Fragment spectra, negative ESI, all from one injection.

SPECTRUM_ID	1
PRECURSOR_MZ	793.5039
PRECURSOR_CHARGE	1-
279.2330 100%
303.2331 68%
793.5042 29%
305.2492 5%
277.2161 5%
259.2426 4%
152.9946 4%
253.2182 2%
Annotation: Level 3: PG 18:2_20:4 | C44H75O10P | [M-H]-. Chain lengths come from the fragments; sn-positions and double-bond positions are open. RT 3.6 min. CE 30.
Assigned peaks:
- 259.2426 C19H31-
- 279.2330 C18H31O2-
- 303.2331 C20H31O2-
- 305.2492 C20H33O2-
- 793.5042 precursor

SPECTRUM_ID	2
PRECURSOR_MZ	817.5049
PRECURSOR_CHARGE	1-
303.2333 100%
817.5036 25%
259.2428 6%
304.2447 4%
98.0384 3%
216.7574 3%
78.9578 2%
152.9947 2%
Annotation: PG 20:4_20:4, C46H75O10P, [M-H]-; phosphatidylglycerol (or its isomer BMP) by its class-specific fragments. RT 3.6 min. CE 30.
Assigned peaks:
- 259.2428 C19H31-
- 303.2333 C20H31O2-
- 817.5036 precursor

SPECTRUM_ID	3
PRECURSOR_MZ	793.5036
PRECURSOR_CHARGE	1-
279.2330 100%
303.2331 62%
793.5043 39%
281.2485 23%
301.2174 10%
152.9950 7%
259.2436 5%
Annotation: PG 18:2_20:4, C44H75O10P, [M-H]-; phosphatidylglycerol (or its isomer BMP) by its class-specific fragments. Double-bond positions are not determined. RT 3.6 min. CE 30.
Assigned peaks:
- 152.9950 C3H6O5P-
- 259.2436 C19H31-
- 279.2330 C18H31O2-
- 281.2485 C18H33O2-
- 301.2174 C20H29O2-
- 303.2331 C20H31O2-
- 793.5043 precursor

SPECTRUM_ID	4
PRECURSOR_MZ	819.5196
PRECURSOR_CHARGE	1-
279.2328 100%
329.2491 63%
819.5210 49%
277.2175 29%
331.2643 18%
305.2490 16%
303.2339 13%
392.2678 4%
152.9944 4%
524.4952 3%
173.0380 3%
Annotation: PG 18:2_22:5, C46H77O10P, [M-H]-; phosphatidylglycerol (or its isomer BMP) by its class-specific fragments. RT 3.7 min. CE 30.
Assigned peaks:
- 277.2175 C18H29O2-
- 279.2328 C18H31O2-
- 303.2339 C20H31O2-
- 305.2490 C20H33O2-
- 329.2491 C22H33O2-
- 331.2643 C22H35O2-
- 819.5210 precursor

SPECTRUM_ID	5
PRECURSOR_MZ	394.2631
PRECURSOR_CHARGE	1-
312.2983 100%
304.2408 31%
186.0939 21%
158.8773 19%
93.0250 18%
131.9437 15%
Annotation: No annotation. RT 3.7 min. CE 30.

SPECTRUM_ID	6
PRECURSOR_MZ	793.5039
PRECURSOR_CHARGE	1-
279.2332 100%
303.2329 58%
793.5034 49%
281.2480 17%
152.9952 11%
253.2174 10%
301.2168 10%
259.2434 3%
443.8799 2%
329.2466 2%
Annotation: [M-H]- of PG 18:2_20:4, C44H75O10P (rule-based lipid annotation). Double-bond positions are not determined. RT 3.7 min. CE 30.
Assigned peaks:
- 152.9952 C3H6O5P-
- 253.2174 C16H29O2-
- 279.2332 C18H31O2-
- 281.2480 C18H33O2-
- 301.2168 C20H29O2-
- 303.2329 C20H31O2-
- 793.5034 precursor

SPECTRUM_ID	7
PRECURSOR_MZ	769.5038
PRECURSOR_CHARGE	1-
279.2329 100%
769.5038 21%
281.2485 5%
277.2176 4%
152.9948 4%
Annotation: [M-H]- of PG 18:2_18:2, C42H75O10P (rule-based lipid annotation). RT 3.7 min. CE 30.
Assigned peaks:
- 277.2176 C18H29O2-
- 279.2329 C18H31O2-
- 281.2485 C18H33O2-
- 769.5038 precursor

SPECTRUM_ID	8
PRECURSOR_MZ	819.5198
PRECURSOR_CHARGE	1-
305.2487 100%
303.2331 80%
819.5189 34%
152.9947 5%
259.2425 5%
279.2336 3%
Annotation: phosphatidylglycerol (or its isomer BMP); PG 20:3_20:4; C46H77O10P; [M-H]-. Double-bond positions are not determined. RT 3.7 min. CE 30.
Assigned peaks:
- 259.2425 C19H31-
- 303.2331 C20H31O2-
- 305.2487 C20H33O2-
- 819.5189 precursor

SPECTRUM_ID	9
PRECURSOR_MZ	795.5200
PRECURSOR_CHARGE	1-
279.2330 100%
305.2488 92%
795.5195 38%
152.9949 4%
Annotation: Likely formula C44H77O10P ([M-H]-, ion C44H76O10P-). RT 3.7 min. CE 30.
Assigned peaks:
- 279.2330 C18H31O2-
- 305.2488 C20H33O2-
- 795.5195 precursor

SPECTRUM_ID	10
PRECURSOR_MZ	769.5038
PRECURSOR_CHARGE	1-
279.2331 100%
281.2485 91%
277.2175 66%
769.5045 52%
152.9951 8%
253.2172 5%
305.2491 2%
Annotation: Fragments are those of a phosphatidylglycerol (or its isomer BMP). Mass fits PG 36:4, C42H75O10P, as [M-H]-. Sum composition; the individual chains are not resolved. RT 3.7 min. CE 30.
Assigned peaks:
- 152.9951 C3H6O5P-
- 253.2172 C16H29O2-
- 277.2175 C18H29O2-
- 279.2331 C18H31O2-
- 281.2485 C18H33O2-
- 769.5045 precursor

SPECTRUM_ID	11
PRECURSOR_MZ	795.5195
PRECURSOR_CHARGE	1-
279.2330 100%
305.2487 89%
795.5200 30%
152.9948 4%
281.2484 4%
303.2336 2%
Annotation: [M-H]- of PG 18:2_20:3, C44H77O10P (rule-based lipid annotation). RT 3.8 min. CE 30.
Assigned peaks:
- 279.2330 C18H31O2-
- 305.2487 C20H33O2-
- 795.5200 precursor

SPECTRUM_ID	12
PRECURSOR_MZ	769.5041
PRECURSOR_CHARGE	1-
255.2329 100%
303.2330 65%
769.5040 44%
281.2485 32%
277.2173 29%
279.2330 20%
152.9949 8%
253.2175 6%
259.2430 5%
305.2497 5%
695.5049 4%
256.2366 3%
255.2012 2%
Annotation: phosphatidylglycerol (or its isomer BMP); PG 36:4; C42H75O10P; [M-H]-. RT 3.8 min. CE 30.
Assigned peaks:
- 152.9949 C3H6O5P-
- 253.2175 C16H29O2-
- 255.2329 C16H31O2-
- 259.2430 C19H31-
- 277.2173 C18H29O2-
- 279.2330 C18H31O2-
- 281.2485 C18H33O2-
- 303.2330 C20H31O2-
- 769.5040 precursor

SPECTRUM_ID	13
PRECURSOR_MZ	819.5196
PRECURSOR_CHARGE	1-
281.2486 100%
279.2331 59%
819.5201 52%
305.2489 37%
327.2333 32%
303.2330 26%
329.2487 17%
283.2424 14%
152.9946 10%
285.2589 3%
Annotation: Lipid: PG 40:7 (C46H77O10P, [M-H]-). Only the total of carbons and double bonds is known. RT 3.8 min. CE 30.
Assigned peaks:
- 279.2331 C18H31O2-
- 281.2486 C18H33O2-
- 283.2424 C21H31-
- 303.2330 C20H31O2-
- 305.2489 C20H33O2-
- 327.2333 C22H31O2-
- 329.2487 C22H33O2-
- 819.5201 precursor

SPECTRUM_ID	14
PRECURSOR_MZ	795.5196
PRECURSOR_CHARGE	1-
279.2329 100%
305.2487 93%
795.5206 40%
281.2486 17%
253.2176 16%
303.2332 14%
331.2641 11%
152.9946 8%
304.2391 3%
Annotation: phosphatidylglycerol (or its isomer BMP); PG 18:2_20:3; C44H77O10P; [M-H]-. Double-bond positions are not determined. RT 3.8 min. CE 30.
Assigned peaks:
- 253.2176 C16H29O2-
- 279.2329 C18H31O2-
- 281.2486 C18H33O2-
- 303.2332 C20H31O2-
- 305.2487 C20H33O2-
- 331.2641 C22H35O2-
- 795.5206 precursor

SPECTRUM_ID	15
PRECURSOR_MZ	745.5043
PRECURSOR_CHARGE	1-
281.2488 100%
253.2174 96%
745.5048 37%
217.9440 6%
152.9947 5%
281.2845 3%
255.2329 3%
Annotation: Fragments are those of a phosphatidylglycerol (or its isomer BMP). Mass fits PG 16:1_18:1, C40H75O10P, as [M-H]-. RT 3.8 min. CE 30.
Assigned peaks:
- 253.2174 C16H29O2-
- 281.2488 C18H33O2-
- 745.5048 precursor

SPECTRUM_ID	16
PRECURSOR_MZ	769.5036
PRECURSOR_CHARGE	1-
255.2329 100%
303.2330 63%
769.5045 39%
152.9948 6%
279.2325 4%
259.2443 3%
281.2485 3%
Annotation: Level 3: PG 16:0_20:4 | C42H75O10P | [M-H]-. Double-bond positions are not determined. RT 3.8 min. CE 30.
Assigned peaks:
- 152.9948 C3H6O5P-
- 255.2329 C16H31O2-
- 279.2325 C18H31O2-
- 303.2330 C20H31O2-
- 769.5045 precursor

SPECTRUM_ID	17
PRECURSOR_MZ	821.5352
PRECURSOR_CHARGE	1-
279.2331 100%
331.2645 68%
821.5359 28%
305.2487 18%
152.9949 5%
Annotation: Head-group and chain ions give phosphatidylglycerol (or its isomer BMP): PG 18:2_22:4, C46H79O10P, [M-H]-. Double-bond positions are not determined. RT 3.8 min. CE 30.
Assigned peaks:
- 152.9949 C3H6O5P-
- 279.2331 C18H31O2-
- 305.2487 C20H33O2-
- 331.2645 C22H35O2-
- 821.5359 precursor

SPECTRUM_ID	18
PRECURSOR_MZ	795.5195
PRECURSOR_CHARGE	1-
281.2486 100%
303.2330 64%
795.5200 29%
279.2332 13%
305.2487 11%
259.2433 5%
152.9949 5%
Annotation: Lipid: PG 18:1_20:4 (C44H77O10P, [M-H]-). Double-bond positions are not determined. RT 3.8 min. CE 30.
Assigned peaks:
- 152.9949 C3H6O5P-
- 259.2433 C19H31-
- 279.2332 C18H31O2-
- 281.2486 C18H33O2-
- 303.2330 C20H31O2-
- 305.2487 C20H33O2-
- 795.5200 precursor

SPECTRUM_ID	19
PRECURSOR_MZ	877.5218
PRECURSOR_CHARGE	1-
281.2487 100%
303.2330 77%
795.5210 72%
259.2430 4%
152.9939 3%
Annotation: No confident match or formula. RT 3.9 min. CE 30.

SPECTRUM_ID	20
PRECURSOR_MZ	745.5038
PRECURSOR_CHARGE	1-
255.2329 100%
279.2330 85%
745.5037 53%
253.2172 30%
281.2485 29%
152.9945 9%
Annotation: PG 34:2, C40H75O10P, [M-H]-; phosphatidylglycerol (or its isomer BMP) by its class-specific fragments. Only the total of carbons and double bonds is known. RT 3.9 min. CE 30.
Assigned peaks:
- 253.2172 C16H29O2-
- 255.2329 C16H31O2-
- 279.2330 C18H31O2-
- 281.2485 C18H33O2-
- 745.5037 precursor

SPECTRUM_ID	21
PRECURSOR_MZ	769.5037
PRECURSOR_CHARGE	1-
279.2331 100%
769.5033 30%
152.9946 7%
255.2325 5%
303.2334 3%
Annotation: PG 18:2_18:2, C42H75O10P, [M-H]-; phosphatidylglycerol (or its isomer BMP) by its class-specific fragments. RT 3.9 min. CE 30.
Assigned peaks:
- 255.2325 C16H31O2-
- 279.2331 C18H31O2-
- 769.5033 precursor

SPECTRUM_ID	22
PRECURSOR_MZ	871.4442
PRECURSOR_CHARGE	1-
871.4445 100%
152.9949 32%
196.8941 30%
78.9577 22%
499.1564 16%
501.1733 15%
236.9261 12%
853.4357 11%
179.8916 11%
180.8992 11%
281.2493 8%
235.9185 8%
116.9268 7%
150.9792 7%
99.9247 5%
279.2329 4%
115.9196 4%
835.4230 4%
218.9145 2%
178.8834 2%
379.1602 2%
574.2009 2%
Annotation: Unknown. RT 3.9 min. CE 30.

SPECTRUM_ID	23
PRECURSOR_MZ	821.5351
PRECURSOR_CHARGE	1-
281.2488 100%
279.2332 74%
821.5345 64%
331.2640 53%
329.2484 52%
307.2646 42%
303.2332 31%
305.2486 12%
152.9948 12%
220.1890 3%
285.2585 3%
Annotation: PG 40:6, C46H79O10P, [M-H]-; phosphatidylglycerol (or its isomer BMP) by its class-specific fragments. Sum composition; the individual chains are not resolved. RT 3.9 min. CE 30.
Assigned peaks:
- 279.2332 C18H31O2-
- 281.2488 C18H33O2-
- 303.2332 C20H31O2-
- 305.2486 C20H33O2-
- 307.2646 C20H35O2-
- 329.2484 C22H33O2-
- 331.2640 C22H35O2-
- 821.5345 precursor

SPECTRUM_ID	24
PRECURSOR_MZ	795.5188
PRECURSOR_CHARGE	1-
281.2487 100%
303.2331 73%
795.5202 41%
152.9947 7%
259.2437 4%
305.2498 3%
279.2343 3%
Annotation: Lipid: PG 18:1_20:4 (C44H77O10P, [M-H]-). Co-elutes with scan 19, which gives this ion as a fragment: possibly formed in the source. RT 3.9 min. CE 30.
Assigned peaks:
- 259.2437 C19H31-
- 281.2487 C18H33O2-
- 303.2331 C20H31O2-
- 795.5202 precursor

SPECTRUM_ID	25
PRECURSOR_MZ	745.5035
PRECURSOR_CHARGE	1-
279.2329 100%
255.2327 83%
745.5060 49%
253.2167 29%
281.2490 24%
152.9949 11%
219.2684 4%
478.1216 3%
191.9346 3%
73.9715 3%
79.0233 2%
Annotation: Lipid: PG 16:0_18:2 (C40H75O10P, [M-H]-). RT 3.9 min. CE 30.
Assigned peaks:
- 152.9949 C3H6O5P-
- 253.2167 C16H29O2-
- 255.2327 C16H31O2-
- 279.2329 C18H31O2-
- 281.2490 C18H33O2-
- 745.5060 precursor

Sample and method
Organism: Homo sapiens
MS platform: Thermo Q Exactive HF hybrid Orbitrap
Genotype: wild type
Treatment: fatty acid supplementation
Time: 12 days
Material: iPSC-derived cardiomyocytes
Mass range: lowmz
Method: reversed phase C18, negative mode
Data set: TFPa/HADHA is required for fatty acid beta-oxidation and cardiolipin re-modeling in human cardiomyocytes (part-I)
